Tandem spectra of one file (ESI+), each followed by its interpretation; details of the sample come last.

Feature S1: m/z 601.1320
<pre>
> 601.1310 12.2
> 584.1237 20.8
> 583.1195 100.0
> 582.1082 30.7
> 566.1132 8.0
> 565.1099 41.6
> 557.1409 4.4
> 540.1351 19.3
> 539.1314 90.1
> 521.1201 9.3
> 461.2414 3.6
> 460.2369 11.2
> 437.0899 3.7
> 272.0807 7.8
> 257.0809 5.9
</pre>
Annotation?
C30H26NaO12+; most likely C30H26O12 as [M+Na]+. No structure assigned. Confidence 0.96. Retention 232 s.
Ranked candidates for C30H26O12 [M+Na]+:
COc1cc(O)c(C(=O)O)c(-c2c(C)cc(O)c(O)c2-c2c(O)c(O)cc(C)c2-c2cc(OC)cc(O)c2C(=O)O)c1, p=0.35
not listed, p=0.65
Fragment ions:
601.1310 precursor
583.1195 C30H24NaO11+
557.1409 C29H26NaO10+
539.1314 C29H24NaO9+
521.1201 C29H22NaO8+
257.0809 C15H13O4+

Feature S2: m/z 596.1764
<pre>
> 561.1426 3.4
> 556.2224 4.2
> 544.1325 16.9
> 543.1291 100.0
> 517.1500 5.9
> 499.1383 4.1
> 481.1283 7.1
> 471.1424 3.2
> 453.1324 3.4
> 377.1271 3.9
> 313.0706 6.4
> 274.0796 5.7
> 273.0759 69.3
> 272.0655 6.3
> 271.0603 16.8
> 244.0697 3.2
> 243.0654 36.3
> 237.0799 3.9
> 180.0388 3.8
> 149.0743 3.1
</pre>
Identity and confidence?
C30H30NO12+; most likely C30H26O12 as [M+NH4]+. No structure assigned. Confidence 0.99. Retention 232 s.
Fragment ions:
543.1291 C30H23O10+
517.1500 C29H25O9+
499.1383 C29H23O8+
481.1283 C29H21O7+
313.0706 C17H13O6+
273.0759 C15H13O5+
271.0603 C15H11O5+
243.0654 C14H11O4+

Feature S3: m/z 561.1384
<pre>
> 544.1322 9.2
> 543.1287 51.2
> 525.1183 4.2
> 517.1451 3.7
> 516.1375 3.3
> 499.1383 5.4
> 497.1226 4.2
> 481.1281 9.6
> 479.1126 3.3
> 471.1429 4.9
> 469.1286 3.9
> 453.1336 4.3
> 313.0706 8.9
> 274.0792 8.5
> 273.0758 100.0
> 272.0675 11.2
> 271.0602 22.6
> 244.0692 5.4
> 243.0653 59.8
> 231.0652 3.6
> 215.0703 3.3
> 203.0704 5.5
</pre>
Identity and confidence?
C30H25O11+; most likely C30H24O11 as [M+H]+. No structure assigned. Confidence 0.99. Retention 232 s.
Fragment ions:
543.1287 C30H23O10+
525.1183 C30H21O9+
499.1383 C29H23O8+
497.1226 C29H21O8+
481.1281 C29H21O7+
471.1429 C28H23O7+
453.1336 C28H21O6+
313.0706 C17H13O6+
273.0758 C15H13O5+
272.0675 C15H12O5+•
271.0602 C15H11O5+
243.0653 C14H11O4+
203.0704 C12H11O3+

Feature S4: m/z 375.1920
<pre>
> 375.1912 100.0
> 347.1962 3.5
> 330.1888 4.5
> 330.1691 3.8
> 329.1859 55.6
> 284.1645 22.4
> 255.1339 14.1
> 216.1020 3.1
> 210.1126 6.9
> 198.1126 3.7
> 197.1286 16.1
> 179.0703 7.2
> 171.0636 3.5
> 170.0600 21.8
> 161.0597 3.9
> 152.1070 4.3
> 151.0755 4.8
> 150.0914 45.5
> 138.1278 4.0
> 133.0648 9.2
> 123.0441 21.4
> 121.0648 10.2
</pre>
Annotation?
C20H27N2O5+; most likely C20H26N2O5 as [M+H]+. No structure assigned. Confidence 0.85. Retention 235 s.
Fragment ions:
375.1912 precursor
347.1962 C19H27N2O4+
330.1691 C19H24NO4+
329.1859 C19H25N2O3+
284.1645 C18H22NO2+
255.1339 C12H19N2O4+
216.1020 C13H14NO2+
210.1126 C11H16NO3+
198.1126 C10H16NO3+
197.1286 C10H17N2O2+
179.0703 C10H11O3+
170.0600 C11H8NO+
161.0597 C10H9O2+
152.1070 C9H14NO+
151.0755 C9H11O2+
150.0914 C9H12NO+
138.1278 C9H16N+
133.0648 C9H9O+
123.0441 C7H7O2+
121.0648 C8H9O+

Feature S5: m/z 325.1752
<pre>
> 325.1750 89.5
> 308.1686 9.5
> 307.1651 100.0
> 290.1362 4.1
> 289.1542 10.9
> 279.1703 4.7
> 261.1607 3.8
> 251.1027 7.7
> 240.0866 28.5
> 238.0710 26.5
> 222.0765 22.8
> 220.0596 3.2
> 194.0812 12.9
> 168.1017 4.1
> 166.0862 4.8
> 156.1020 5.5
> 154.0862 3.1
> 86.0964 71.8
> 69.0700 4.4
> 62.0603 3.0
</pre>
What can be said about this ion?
C16H25N2O5+; most likely C16H24N2O5 as [M+H]+. No structure assigned. Confidence 0.74. Retention 239 s.
Fragment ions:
325.1750 precursor
307.1651 C16H23N2O4+
289.1542 C16H21N2O3+
279.1703 C15H23N2O3+
251.1027 C12H15N2O4+
240.0866 C11H14NO5+
238.0710 C11H12NO5+
222.0765 C11H12NO4+
194.0812 C10H12NO3+
168.1017 C9H14NO2+
166.0862 C9H12NO2+
156.1020 C8H14NO2+
86.0964 C5H12N+
69.0700 C5H9+

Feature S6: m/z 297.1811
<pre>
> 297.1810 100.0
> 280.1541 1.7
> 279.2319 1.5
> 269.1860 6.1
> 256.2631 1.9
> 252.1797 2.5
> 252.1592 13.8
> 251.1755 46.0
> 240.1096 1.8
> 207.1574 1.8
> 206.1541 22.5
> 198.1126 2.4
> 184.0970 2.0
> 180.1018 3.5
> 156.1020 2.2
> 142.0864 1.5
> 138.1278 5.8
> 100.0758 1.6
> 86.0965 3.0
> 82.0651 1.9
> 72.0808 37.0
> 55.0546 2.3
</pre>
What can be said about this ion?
The ion is C15H25N2O4+. Confidence 0.99. Retention 241 s.
Fragment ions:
297.1810 precursor
269.1860 C14H25N2O3+
252.1592 C14H22NO3+
251.1755 C14H23N2O2+
206.1541 C13H20NO+
198.1126 C10H16NO3+
184.0970 C9H14NO3+
180.1018 C10H14NO2+
156.1020 C8H14NO2+
138.1278 C9H16N+
86.0965 C5H12N+
82.0651 C5H8N+
72.0808 C4H10N+
55.0546 C4H7+

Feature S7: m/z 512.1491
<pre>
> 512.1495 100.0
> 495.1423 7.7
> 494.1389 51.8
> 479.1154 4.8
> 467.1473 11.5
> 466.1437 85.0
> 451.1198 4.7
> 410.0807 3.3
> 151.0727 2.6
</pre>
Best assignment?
Best formula C23H19F2N7O5 as [M+H]+; not identified further. Retention 248 s.
Fragment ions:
512.1495 precursor
494.1389 C23H18F2N7O4+
466.1437 C22H18F2N7O3+

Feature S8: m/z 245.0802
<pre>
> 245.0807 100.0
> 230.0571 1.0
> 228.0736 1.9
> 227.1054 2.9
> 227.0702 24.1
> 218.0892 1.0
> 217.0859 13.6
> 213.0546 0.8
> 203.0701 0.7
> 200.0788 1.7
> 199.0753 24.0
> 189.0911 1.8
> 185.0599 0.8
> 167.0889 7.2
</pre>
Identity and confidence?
The ion is C14H13O4+. Confidence 1.00. Retention 249 s.
Fragment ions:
245.0807 precursor
227.0702 C14H11O3+
217.0859 C13H13O3+
199.0753 C13H11O2+
189.0911 C12H13O2+

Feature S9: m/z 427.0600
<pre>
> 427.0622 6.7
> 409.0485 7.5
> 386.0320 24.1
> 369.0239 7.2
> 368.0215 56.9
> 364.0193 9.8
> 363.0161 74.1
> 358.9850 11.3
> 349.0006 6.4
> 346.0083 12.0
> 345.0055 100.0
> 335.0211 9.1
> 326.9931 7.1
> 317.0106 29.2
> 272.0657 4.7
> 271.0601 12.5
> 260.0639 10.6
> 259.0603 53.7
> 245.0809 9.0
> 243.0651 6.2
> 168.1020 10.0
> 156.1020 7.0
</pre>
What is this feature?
Unassigned. Retention 250 s.

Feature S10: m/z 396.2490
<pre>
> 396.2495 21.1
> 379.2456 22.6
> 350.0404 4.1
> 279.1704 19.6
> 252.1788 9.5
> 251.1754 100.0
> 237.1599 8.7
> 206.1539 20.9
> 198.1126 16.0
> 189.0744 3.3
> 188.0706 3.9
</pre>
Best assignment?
Best ion formula, uncertain: C20H34N3O5+. Confidence 0.73. Retention 261 s.
Fragment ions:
396.2495 precursor
379.2456 C20H33N3O4+•
279.1704 C15H23N2O3+
251.1754 C14H23N2O2+
237.1599 C13H21N2O2+
206.1539 C13H20NO+
198.1126 C10H16NO3+

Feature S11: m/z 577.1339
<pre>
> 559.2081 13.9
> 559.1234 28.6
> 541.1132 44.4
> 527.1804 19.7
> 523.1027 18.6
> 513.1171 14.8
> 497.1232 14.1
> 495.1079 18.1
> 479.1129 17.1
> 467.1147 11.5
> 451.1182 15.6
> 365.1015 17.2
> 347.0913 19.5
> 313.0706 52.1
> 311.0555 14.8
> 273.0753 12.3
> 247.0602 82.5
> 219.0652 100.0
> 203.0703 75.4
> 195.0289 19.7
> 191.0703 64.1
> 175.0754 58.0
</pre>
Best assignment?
C30H25O12+; most likely C30H24O12 as [M+H]+. No structure assigned. Confidence 0.94. Retention 263 s.
Fragment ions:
559.1234 C30H23O11+
541.1132 C30H21O10+
523.1027 C30H19O9+
513.1171 C29H21O9+
497.1232 C29H21O8+
495.1079 C29H19O8+
479.1129 C29H19O7+
451.1182 C28H19O6+
365.1015 C21H17O6+
347.0913 C21H15O5+
313.0706 C17H13O6+
311.0555 C17H11O6+
273.0753 C15H13O5+
247.0602 C13H11O5+
219.0652 C12H11O4+
203.0703 C12H11O3+
195.0289 C9H7O5+
191.0703 C11H11O3+
175.0754 C11H11O2+

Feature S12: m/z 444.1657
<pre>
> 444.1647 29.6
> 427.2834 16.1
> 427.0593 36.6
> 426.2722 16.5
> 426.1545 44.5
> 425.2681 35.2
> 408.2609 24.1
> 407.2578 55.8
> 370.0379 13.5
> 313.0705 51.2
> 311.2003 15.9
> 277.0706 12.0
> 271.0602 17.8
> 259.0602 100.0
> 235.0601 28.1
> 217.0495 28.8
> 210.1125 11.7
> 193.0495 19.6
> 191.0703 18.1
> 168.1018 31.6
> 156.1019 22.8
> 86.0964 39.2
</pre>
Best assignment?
C23H26NO8+; most likely C23H25NO8 as [M+H]+. No structure assigned. Confidence 0.92. Retention 265 s.
Fragment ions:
444.1647 precursor
426.1545 C23H24NO7+
313.0705 C17H13O6+
277.0706 C14H13O6+
271.0602 C15H11O5+
259.0602 C14H11O5+
235.0601 C12H11O5+
217.0495 C12H9O4+
210.1125 C11H16NO3+
193.0495 C10H9O4+
191.0703 C11H11O3+
168.1018 C9H14NO2+
156.1019 C8H14NO2+
86.0964 C5H12N+

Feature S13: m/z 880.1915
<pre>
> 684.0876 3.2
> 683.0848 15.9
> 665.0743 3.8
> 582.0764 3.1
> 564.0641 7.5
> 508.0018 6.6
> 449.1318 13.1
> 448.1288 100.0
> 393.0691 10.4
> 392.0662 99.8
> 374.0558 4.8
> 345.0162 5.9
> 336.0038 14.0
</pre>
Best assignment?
No annotation. Retention 268 s.

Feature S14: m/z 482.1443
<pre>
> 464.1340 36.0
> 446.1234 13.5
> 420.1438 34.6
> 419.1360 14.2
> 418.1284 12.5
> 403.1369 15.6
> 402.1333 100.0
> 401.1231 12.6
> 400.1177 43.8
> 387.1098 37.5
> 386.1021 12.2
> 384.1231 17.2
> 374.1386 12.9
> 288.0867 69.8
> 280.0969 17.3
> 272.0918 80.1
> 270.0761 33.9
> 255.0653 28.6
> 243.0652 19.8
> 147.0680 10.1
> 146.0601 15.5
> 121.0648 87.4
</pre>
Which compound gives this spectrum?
Best ion formula, uncertain: C25H24NO9+. Confidence 0.76. Retention 274 s.
Fragment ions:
464.1340 C25H22NO8+
446.1234 C25H20NO7+
420.1438 C24H22NO6+
419.1360 C24H21NO6+•
418.1284 C24H20NO6+
402.1333 C24H20NO5+
400.1177 C24H18NO5+
387.1098 C23H17NO5+•
386.1021 C23H16NO5+
384.1231 C24H18NO4+
374.1386 C23H20NO4+
288.0867 C15H14NO5+
280.0969 C17H14NO3+
272.0918 C15H14NO4+
270.0761 C15H12NO4+
255.0653 C15H11O4+
243.0652 C14H11O4+
147.0680 C9H9NO+•
146.0601 C9H8NO+
121.0648 C8H9O+

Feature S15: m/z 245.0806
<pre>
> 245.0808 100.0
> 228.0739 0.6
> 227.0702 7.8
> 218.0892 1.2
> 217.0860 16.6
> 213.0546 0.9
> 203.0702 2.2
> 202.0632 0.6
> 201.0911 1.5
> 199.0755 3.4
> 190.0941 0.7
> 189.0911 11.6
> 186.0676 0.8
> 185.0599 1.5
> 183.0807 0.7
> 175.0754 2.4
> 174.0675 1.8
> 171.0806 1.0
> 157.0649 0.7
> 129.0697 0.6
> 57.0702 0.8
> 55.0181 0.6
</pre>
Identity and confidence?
The ion is C14H13O4+. Confidence 1.00. Retention 283 s.
Fragment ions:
245.0808 precursor
227.0702 C14H11O3+
217.0860 C13H13O3+
213.0546 C13H9O3+
203.0702 C12H11O3+
201.0911 C13H13O2+
199.0755 C13H11O2+
189.0911 C12H13O2+
185.0599 C12H9O2+
183.0807 C13H11O+
175.0754 C11H11O2+
174.0675 C11H10O2+•
171.0806 C12H11O+
157.0649 C11H9O+

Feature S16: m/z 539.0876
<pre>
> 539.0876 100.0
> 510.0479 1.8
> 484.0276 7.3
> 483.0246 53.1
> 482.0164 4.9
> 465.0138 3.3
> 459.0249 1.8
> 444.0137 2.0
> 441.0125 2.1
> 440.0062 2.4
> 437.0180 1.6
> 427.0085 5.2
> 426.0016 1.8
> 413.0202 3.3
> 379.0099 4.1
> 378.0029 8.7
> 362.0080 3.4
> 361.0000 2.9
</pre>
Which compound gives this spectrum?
Formula only (level 4): ion C22H13F2N8O7+; adduct uncertain. Retention 290 s.

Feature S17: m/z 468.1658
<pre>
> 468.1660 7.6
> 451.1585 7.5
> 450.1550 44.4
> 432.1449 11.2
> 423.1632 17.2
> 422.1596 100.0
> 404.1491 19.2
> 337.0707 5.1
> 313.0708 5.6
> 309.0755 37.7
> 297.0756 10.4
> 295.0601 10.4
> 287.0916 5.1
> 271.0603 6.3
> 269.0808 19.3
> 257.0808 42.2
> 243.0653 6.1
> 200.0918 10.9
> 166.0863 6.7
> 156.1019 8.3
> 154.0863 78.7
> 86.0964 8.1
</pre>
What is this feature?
The ion is C25H26NO8+. Confidence 0.99. Retention 294 s.
Fragment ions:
468.1660 precursor
450.1550 C25H24NO7+
432.1449 C25H22NO6+
422.1596 C24H24NO6+
404.1491 C24H22NO5+
337.0707 C19H13O6+
313.0708 C17H13O6+
309.0755 C18H13O5+
297.0756 C17H13O5+
295.0601 C17H11O5+
287.0916 C16H15O5+
271.0603 C15H11O5+
269.0808 C16H13O4+
257.0808 C15H13O4+
243.0653 C14H11O4+
200.0918 C9H14NO4+
166.0863 C9H12NO2+
156.1019 C8H14NO2+
154.0863 C8H12NO2+
86.0964 C5H12N+

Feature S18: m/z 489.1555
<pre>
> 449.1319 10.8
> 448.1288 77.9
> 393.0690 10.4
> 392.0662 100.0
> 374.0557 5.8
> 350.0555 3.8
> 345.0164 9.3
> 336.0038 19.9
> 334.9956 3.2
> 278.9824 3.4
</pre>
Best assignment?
Unassigned. Retention 307 s.

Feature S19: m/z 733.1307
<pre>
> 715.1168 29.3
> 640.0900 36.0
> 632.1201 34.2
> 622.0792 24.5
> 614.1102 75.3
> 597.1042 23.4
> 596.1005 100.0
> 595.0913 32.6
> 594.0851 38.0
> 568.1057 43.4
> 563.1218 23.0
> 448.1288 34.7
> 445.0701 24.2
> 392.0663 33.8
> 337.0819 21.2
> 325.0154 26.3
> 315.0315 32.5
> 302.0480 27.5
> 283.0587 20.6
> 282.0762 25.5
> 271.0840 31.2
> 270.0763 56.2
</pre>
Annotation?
Formula only (level 4): C28H22F2N8O14, [M+H]+. Retention 311 s.
Fragment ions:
715.1168 C28H21F2N8O13+
640.0900 C25H18N7O14+
614.1102 C24H20N7O13+

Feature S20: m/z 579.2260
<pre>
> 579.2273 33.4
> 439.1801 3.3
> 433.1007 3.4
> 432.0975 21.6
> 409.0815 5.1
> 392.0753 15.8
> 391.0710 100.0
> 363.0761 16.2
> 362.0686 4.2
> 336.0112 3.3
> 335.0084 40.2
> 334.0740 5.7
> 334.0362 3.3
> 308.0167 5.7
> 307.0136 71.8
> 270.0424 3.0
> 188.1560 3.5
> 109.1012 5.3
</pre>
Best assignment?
Formula only (level 4): ion C28H29F2N8O4+; adduct uncertain. Retention 314 s.
Fragment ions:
579.2273 precursor
432.0975 C21H13FN6O4+•
409.0815 C17H10FN8O4+
109.1012 C8H13+

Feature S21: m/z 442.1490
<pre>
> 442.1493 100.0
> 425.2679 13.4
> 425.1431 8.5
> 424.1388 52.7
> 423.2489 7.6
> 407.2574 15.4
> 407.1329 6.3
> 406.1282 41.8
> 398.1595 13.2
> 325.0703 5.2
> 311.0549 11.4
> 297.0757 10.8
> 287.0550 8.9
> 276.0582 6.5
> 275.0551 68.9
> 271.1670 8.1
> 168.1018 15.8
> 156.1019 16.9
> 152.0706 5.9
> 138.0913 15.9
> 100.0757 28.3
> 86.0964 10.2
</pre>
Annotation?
Best ion formula, uncertain: C23H24NO8+. Confidence 0.53. Retention 328 s.
Fragment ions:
442.1493 precursor
424.1388 C23H22NO7+
406.1282 C23H20NO6+
398.1595 C22H24NO6+
325.0703 C18H13O6+
311.0549 C17H11O6+
297.0757 C17H13O5+
287.0550 C15H11O6+
275.0551 C14H11O6+
168.1018 C9H14NO2+
156.1019 C8H14NO2+
152.0706 C8H10NO2+
138.0913 C8H12NO+
100.0757 C5H10NO+
86.0964 C5H12N+

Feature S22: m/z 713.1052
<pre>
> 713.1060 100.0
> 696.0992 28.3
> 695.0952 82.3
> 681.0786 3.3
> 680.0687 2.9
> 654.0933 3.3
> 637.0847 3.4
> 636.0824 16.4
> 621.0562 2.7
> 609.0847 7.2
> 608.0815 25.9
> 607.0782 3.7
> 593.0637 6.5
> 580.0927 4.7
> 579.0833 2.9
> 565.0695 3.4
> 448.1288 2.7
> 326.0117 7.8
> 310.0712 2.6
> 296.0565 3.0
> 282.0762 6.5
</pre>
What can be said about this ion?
C28H19F2N8O13+ fits the precursor and fragments; [M+H]+ of C28H18F2N8O13. Structure not assigned. Retention 329 s.
Fragment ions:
713.1060 precursor
695.0952 C28H17F2N8O12+
681.0786 C27H15F2N8O12+
607.0782 C25H13F2N8O9+
593.0637 C23H13N8O12+
580.0927 C26H16F2N5O9+

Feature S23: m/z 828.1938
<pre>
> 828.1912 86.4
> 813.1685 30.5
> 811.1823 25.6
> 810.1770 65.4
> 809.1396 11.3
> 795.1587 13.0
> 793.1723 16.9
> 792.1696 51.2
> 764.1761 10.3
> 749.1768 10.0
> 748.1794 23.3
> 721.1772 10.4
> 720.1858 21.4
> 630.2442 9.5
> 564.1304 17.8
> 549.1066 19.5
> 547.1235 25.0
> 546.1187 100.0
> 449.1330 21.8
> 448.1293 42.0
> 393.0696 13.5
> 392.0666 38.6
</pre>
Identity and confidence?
No annotation. Retention 330 s.

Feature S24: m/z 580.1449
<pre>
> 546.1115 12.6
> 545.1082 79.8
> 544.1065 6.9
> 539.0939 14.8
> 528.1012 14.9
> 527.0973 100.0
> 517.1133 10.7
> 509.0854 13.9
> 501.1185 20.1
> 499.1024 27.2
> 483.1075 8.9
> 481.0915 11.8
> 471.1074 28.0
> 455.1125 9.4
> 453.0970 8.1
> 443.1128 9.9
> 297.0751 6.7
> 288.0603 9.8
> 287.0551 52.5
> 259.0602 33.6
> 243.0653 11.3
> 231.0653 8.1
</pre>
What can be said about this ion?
C29H26NO12+; most likely C29H22O12 as [M+NH4]+. No structure assigned. Confidence 0.99. Retention 336 s.
Fragment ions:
545.1082 C29H21O11+
527.0973 C29H19O10+
517.1133 C28H21O10+
509.0854 C29H17O9+
501.1185 C28H21O9+
499.1024 C28H19O9+
483.1075 C28H19O8+
481.0915 C28H17O8+
471.1074 C27H19O8+
455.1125 C27H19O7+
453.0970 C27H17O7+
443.1128 C26H19O7+
297.0751 C17H13O5+
287.0551 C15H11O6+
259.0602 C14H11O5+
243.0653 C14H11O4+
231.0653 C13H11O4+

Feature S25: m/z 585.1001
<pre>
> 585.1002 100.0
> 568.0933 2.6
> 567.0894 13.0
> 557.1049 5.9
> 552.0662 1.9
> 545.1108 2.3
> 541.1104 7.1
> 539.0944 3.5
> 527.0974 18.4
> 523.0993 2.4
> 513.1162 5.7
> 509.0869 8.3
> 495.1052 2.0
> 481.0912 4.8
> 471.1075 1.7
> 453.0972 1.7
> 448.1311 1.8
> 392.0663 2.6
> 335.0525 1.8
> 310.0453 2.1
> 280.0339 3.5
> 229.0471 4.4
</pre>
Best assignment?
C29H22NaO12+; most likely C29H22O12 as [M+Na]+. No structure assigned. Confidence 0.94. Retention 341 s.
Fragment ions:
585.1002 precursor
567.0894 C29H20NaO11+
557.1049 C28H22NaO11+
541.1104 C28H22NaO10+
539.0944 C28H20NaO10+
527.0974 C29H19O10+
523.0993 C28H20NaO9+
513.1162 C27H22NaO9+
509.0869 C29H17O9+
495.1052 C27H20NaO8+
471.1075 C27H19O8+
453.0972 C27H17O7+
392.0663 C23H13NaO5+•
335.0525 C17H12NaO6+
310.0453 C15H11NaO6+•
280.0339 C14H9NaO5+•
229.0471 C11H10NaO4+

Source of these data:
Organism or sample type: Alternaria
Acquired on: Q Exactive
Preparation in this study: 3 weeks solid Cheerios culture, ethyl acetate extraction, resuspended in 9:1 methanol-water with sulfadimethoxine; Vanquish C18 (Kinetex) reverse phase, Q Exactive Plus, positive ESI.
Material: fungal culture extract
Extract: ethyl acetate
Time: 3 weeks
Method: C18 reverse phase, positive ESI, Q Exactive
Title: Chemical and Genetic Fungal Diversity
MassIVE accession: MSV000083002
